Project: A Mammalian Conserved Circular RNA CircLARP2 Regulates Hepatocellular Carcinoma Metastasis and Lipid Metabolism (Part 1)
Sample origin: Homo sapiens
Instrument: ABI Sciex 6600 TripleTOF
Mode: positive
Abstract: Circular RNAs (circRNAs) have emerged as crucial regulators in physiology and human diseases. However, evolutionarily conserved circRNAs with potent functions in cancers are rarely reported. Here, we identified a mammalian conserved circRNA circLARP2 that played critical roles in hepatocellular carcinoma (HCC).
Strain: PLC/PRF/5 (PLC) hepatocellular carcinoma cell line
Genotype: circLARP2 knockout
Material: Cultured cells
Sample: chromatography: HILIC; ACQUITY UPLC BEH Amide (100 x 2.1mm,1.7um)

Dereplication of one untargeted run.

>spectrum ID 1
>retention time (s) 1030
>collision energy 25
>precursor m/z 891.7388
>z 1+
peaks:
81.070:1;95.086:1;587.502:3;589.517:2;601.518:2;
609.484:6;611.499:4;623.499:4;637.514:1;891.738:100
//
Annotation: Likely formula C56H100O6 ([M+Na]+, ion C56H100NaO6+).
Peak assignments: m/z 891.738 precursor; m/z 623.499 C39H68NaO4+; m/z 609.484 C38H66NaO4+; m/z 589.517 C36H70NaO4+; m/z 587.502 C36H68NaO4+; m/z 95.086 C7H11+; m/z 81.070 C6H9+

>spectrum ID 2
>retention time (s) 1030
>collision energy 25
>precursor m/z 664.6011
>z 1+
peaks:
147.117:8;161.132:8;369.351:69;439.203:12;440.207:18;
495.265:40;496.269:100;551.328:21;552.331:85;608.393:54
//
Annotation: [M+NH4]+ of CE 18:3, C45H74O2 (rule-based lipid annotation).
Peak assignments: m/z 369.351 C27H45+; m/z 161.132 C12H17+; m/z 147.117 C11H15+

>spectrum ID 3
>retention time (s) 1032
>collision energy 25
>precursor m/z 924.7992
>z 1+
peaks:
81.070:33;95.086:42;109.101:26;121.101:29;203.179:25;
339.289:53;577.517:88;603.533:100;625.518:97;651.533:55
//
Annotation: Lipid: TG 56:6 (C59H102O6, [M+NH4]+).
Peak assignments: m/z 651.533 C43H71O4+; m/z 625.518 C41H69O4+; m/z 603.533 C39H71O4+; m/z 339.289 C21H39O3+; m/z 203.179 C15H23+; m/z 121.101 C9H13+; m/z 109.101 C8H13+; m/z 95.086 C7H11+; m/z 81.070 C6H9+

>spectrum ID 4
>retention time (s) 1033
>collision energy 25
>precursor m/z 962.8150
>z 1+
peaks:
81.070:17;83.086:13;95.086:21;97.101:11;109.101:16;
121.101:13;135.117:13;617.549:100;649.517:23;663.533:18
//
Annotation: triacylglycerol; TG 59:8; C62H104O6; [M+NH4]+.
Peak assignments: m/z 663.533 C44H71O4+; m/z 617.549 C40H73O4+; m/z 135.117 C10H15+; m/z 121.101 C9H13+; m/z 109.101 C8H13+; m/z 97.101 C7H13+; m/z 95.086 C7H11+; m/z 83.086 C6H11+; m/z 81.070 C6H9+

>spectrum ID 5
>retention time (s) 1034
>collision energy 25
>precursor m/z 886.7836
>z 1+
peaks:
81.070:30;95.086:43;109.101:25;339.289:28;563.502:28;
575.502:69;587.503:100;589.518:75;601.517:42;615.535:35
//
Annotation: Lipid: TG 53:4 (C56H100O6, [M+NH4]+). Sum composition; the individual chains are not resolved.
Peak assignments: m/z 615.535 C40H71O4+; m/z 589.518 C38H69O4+; m/z 587.503 C38H67O4+; m/z 575.502 C37H67O4+; m/z 339.289 C21H39O3+; m/z 109.101 C8H13+; m/z 95.086 C7H11+; m/z 81.070 C6H9+

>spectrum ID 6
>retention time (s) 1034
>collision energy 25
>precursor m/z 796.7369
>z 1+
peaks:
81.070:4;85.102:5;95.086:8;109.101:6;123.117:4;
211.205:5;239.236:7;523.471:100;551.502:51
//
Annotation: Lipid: TG 46:0 (C49H94O6, [M+NH4]+).
Peak assignments: m/z 551.502 C35H67O4+; m/z 523.471 C33H63O4+; m/z 239.236 C16H31O+; m/z 211.205 C14H27O+; m/z 123.117 C9H15+; m/z 109.101 C8H13+; m/z 95.086 C7H11+; m/z 85.102 C6H13+; m/z 81.070 C6H9+

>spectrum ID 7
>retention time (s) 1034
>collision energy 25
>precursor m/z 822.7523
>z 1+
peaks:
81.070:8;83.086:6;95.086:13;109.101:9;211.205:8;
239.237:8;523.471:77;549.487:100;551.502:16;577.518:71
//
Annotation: Level 3: TG 48:1 | C51H96O6 | [M+NH4]+.
Peak assignments: m/z 577.518 C37H69O4+; m/z 551.502 C35H67O4+; m/z 549.487 C35H65O4+; m/z 523.471 C33H63O4+; m/z 239.237 C16H31O+; m/z 211.205 C14H27O+; m/z 109.101 C8H13+; m/z 95.086 C7H11+; m/z 83.086 C6H11+; m/z 81.070 C6H9+

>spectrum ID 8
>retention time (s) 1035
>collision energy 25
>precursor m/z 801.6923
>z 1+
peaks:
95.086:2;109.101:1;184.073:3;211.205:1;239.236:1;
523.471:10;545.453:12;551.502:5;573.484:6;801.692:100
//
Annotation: Likely formula C49H94O6 ([M+Na]+, ion C49H94NaO6+).
Peak assignments: m/z 801.692 precursor; m/z 573.484 C35H66NaO4+; m/z 545.453 C33H62NaO4+; m/z 211.205 C14H27O+; m/z 184.073 C9H12O4+•; m/z 109.101 C8H13+; m/z 95.086 C7H11+

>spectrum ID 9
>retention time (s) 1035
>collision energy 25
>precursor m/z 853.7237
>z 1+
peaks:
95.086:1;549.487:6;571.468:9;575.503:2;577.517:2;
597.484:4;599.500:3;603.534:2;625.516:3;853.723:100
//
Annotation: Likely formula C53H98O6 ([M+Na]+, ion C53H98NaO6+).
Peak assignments: m/z 853.723 precursor; m/z 625.516 C39H70NaO4+; m/z 599.500 C37H68NaO4+; m/z 597.484 C37H66NaO4+; m/z 577.517 C35H70NaO4+; m/z 571.468 C35H64NaO4+; m/z 95.086 C7H11+

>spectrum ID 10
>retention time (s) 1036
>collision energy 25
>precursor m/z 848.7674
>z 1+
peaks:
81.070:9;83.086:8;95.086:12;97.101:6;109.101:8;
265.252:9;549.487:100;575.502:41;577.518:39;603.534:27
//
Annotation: [M+NH4]+ of TG 50:2, C53H98O6 (rule-based lipid annotation).
Peak assignments: m/z 603.534 C39H71O4+; m/z 577.518 C37H69O4+; m/z 575.502 C37H67O4+; m/z 549.487 C35H65O4+; m/z 265.252 C18H33O+; m/z 109.101 C8H13+; m/z 97.101 C7H13+; m/z 95.086 C7H11+; m/z 83.086 C6H11+; m/z 81.070 C6H9+

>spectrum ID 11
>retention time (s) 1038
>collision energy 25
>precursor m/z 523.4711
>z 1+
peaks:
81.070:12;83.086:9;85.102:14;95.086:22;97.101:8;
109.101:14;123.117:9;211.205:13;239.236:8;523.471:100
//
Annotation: Best ion formula, uncertain: C33H63O4+.
Peak assignments: m/z 523.471 precursor; m/z 239.236 C16H31O+; m/z 211.205 C14H27O+; m/z 123.117 C9H15+; m/z 109.101 C8H13+; m/z 97.101 C7H13+; m/z 95.086 C7H11+; m/z 85.102 C6H13+; m/z 83.086 C6H11+; m/z 81.070 C6H9+

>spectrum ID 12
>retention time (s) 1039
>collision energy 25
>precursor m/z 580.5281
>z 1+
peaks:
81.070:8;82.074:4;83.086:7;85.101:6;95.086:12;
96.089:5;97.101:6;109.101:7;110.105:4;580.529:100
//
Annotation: Composition C36H70NO4+; not identified further. Another ion of the same compound would help confirm this.
Peak assignments: m/z 580.529 precursor; m/z 109.101 C8H13+; m/z 97.101 C7H13+; m/z 95.086 C7H11+; m/z 85.101 C6H13+; m/z 83.086 C6H11+; m/z 81.070 C6H9+

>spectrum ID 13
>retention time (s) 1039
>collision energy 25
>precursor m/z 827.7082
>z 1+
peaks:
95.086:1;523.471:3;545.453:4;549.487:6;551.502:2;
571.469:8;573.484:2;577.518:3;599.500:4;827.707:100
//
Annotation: Likely formula C51H96O6 ([M+Na]+, ion C51H96NaO6+).
Peak assignments: m/z 827.707 precursor; m/z 599.500 C37H68NaO4+; m/z 573.484 C35H66NaO4+; m/z 571.469 C35H64NaO4+; m/z 545.453 C33H62NaO4+; m/z 95.086 C7H11+

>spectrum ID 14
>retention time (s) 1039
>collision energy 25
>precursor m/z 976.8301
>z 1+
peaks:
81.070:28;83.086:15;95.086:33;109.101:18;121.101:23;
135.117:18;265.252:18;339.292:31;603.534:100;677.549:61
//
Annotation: Composition C63H110NO6+; not identified further.
Peak assignments: m/z 677.549 C45H73O4+; m/z 603.534 C39H71O4+; m/z 339.292 C24H37N+•; m/z 265.252 C18H33O+; m/z 135.117 C10H15+; m/z 121.101 C9H13+; m/z 109.101 C8H13+; m/z 95.086 C7H11+; m/z 83.086 C6H11+; m/z 81.070 C6H9+

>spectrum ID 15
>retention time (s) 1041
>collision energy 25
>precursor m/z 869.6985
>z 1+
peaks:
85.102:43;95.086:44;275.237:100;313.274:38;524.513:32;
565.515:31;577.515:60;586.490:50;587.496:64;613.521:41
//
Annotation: Best ion formula, uncertain: C53H98KO6+.
Peak assignments: m/z 613.521 C40H69O4+; m/z 313.274 C19H37O3+; m/z 275.237 C19H31O+; m/z 95.086 C7H11+; m/z 85.102 C6H13+

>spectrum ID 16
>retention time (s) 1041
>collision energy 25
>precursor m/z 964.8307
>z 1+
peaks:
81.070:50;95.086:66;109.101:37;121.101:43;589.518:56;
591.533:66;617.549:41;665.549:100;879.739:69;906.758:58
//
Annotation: Composition C62H110NO6+; not identified further. Class: Glycerolipids.
Peak assignments: m/z 906.758 C58H100NO6+ (C4H10 lost); m/z 665.549 C44H73O4+; m/z 617.549 C40H73O4+; m/z 589.518 C38H69O4+; m/z 121.101 C9H13+; m/z 109.101 C8H13+; m/z 95.086 C7H11+; m/z 81.070 C6H9+

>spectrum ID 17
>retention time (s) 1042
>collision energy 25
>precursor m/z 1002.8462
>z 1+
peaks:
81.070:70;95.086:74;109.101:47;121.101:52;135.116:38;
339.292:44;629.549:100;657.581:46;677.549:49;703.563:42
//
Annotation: Composition C65H112NO6+; not identified further.
Peak assignments: m/z 677.549 C45H73O4+; m/z 657.581 C43H77O4+; m/z 629.549 C41H73O4+; m/z 339.292 C24H37N+•; m/z 135.116 C10H15+; m/z 121.101 C9H13+; m/z 109.101 C8H13+; m/z 95.086 C7H11+; m/z 81.070 C6H9+

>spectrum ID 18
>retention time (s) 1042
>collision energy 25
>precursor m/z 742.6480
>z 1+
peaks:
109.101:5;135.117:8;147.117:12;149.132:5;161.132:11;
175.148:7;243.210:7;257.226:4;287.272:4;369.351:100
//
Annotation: Fragments are those of a cholesteryl ester. Mass fits CE 24:6, C51H80O2, as [M+NH4]+.
Peak assignments: m/z 369.351 C27H45+; m/z 257.226 C19H29+; m/z 243.210 C18H27+; m/z 175.148 C13H19+; m/z 161.132 C12H17+; m/z 149.132 C11H17+; m/z 147.117 C11H15+; m/z 135.117 C10H15+; m/z 109.101 C8H13+

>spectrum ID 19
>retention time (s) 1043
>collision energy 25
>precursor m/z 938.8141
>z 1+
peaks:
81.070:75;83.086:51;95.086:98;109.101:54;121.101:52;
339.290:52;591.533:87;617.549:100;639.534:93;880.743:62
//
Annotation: triacylglycerol; TG 57:6; C60H104O6; [M+NH4]+.
Peak assignments: m/z 639.534 C42H71O4+; m/z 617.549 C40H73O4+; m/z 591.533 C38H71O4+; m/z 339.290 C21H39O3+; m/z 121.101 C9H13+; m/z 109.101 C8H13+; m/z 95.086 C7H11+; m/z 83.086 C6H11+; m/z 81.070 C6H9+

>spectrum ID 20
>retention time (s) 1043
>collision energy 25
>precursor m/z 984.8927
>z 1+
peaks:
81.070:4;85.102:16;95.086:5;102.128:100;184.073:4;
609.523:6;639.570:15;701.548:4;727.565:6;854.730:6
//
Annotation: Composition C63H118NO6+; not identified further.
Peak assignments: m/z 639.570 C43H75O3+; m/z 95.086 C7H11+; m/z 85.102 C6H13+; m/z 81.070 C6H9+

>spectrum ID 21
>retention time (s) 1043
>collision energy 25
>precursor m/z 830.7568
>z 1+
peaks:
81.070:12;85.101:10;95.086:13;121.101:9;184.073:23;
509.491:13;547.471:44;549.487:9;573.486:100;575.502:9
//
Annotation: Likely formula C53H96O5 ([M+NH4]+, ion C53H100NO5+).
Peak assignments: m/z 575.502 C37H67O4+; m/z 573.486 C37H65O4+; m/z 549.487 C35H65O4+; m/z 547.471 C35H63O4+; m/z 184.073 C9H12O4+•; m/z 121.101 C9H13+; m/z 95.086 C7H11+; m/z 85.101 C6H13+; m/z 81.070 C6H9+

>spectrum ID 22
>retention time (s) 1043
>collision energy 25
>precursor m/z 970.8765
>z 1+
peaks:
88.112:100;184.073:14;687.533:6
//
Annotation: Composition C62H116NO6+; not identified further.
Peak assignments: m/z 184.073 C9H12O4+•

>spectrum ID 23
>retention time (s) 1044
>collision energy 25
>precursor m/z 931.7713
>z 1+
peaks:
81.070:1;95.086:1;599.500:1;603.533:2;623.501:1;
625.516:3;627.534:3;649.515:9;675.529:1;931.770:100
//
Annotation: Likely formula C59H104O6 ([M+Na]+, ion C59H104NaO6+). Class: Glycerolipids.
Peak assignments: m/z 931.770 precursor; m/z 649.515 C41H70NaO4+; m/z 625.516 C39H70NaO4+; m/z 623.501 C39H68NaO4+; m/z 603.533 C37H72NaO4+; m/z 599.500 C37H68NaO4+; m/z 95.086 C7H11+; m/z 81.070 C6H9+

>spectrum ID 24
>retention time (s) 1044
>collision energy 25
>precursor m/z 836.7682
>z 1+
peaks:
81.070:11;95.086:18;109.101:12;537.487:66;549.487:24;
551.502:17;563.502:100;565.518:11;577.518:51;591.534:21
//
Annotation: [M+NH4]+ of TG 49:1, C52H98O6 (rule-based lipid annotation).
Peak assignments: m/z 591.534 C38H71O4+; m/z 577.518 C37H69O4+; m/z 565.518 C36H69O4+; m/z 563.502 C36H67O4+; m/z 549.487 C35H65O4+; m/z 537.487 C34H65O4+; m/z 109.101 C8H13+; m/z 95.086 C7H11+; m/z 81.070 C6H9+

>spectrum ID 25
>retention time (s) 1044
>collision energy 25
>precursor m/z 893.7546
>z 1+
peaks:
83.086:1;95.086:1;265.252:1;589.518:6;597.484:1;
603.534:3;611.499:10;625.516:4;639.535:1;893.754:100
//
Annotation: Likely formula C56H102O6 ([M+Na]+, ion C56H102NaO6+).
Peak assignments: m/z 893.754 precursor; m/z 639.535 C42H71O4+; m/z 625.516 C39H70NaO4+; m/z 611.499 C38H68NaO4+; m/z 597.484 C37H66NaO4+; m/z 265.252 C18H33O+; m/z 95.086 C7H11+; m/z 83.086 C6H11+

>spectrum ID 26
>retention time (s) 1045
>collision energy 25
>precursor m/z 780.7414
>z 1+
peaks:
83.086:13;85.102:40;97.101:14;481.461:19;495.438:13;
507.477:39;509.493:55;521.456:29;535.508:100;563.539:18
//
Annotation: Likely formula C49H94O5 ([M+NH4]+, ion C49H98NO5+).
Peak assignments: m/z 563.539 C37H71O3+; m/z 535.508 C35H67O3+; m/z 509.493 C33H65O3+; m/z 507.477 C33H63O3+; m/z 481.461 C31H61O3+; m/z 97.101 C7H13+; m/z 85.102 C6H13+; m/z 83.086 C6H11+

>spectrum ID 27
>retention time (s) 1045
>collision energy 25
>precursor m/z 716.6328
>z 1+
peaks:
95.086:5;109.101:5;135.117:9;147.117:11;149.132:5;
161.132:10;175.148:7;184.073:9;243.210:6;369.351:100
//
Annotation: Level 3: CE 22:5 | C49H78O2 | [M+NH4]+.
Peak assignments: m/z 369.351 C27H45+; m/z 243.210 C18H27+; m/z 175.148 C13H19+; m/z 161.132 C12H17+; m/z 149.132 C11H17+; m/z 147.117 C11H15+; m/z 135.117 C10H15+; m/z 109.101 C8H13+; m/z 95.086 C7H11+

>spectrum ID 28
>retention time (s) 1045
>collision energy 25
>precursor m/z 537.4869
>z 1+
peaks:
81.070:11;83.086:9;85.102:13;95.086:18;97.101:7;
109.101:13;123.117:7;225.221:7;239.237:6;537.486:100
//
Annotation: The ion is best explained as C34H65O4+. Co-elutes with 24, which gives this ion as a fragment: possibly formed in the source.
Peak assignments: m/z 537.486 precursor; m/z 239.237 C16H31O+; m/z 225.221 C15H29O+; m/z 123.117 C9H15+; m/z 109.101 C8H13+; m/z 97.101 C7H13+; m/z 95.086 C7H11+; m/z 85.102 C6H13+; m/z 83.086 C6H11+; m/z 81.070 C6H9+

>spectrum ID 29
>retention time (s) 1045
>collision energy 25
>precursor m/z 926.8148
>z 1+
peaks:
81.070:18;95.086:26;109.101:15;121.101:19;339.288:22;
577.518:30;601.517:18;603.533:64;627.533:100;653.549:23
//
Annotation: Lipid: TG 56:5 (C59H104O6, [M+NH4]+).
Peak assignments: m/z 653.549 C43H73O4+; m/z 627.533 C41H71O4+; m/z 603.533 C39H71O4+; m/z 577.518 C37H69O4+; m/z 121.101 C9H13+; m/z 109.101 C8H13+; m/z 95.086 C7H11+; m/z 81.070 C6H9+

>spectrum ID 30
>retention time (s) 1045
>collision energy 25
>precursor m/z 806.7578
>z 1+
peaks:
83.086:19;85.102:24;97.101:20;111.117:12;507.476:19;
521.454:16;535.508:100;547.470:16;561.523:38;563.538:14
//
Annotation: Level 3: C51H96O5 | [M+NH4]+ | TG O-48:2 or isomer.
Peak assignments: m/z 561.523 C37H69O3+; m/z 535.508 C35H67O3+; m/z 507.476 C33H63O3+; m/z 111.117 C8H15+; m/z 97.101 C7H13+; m/z 85.102 C6H13+; m/z 83.086 C6H11+
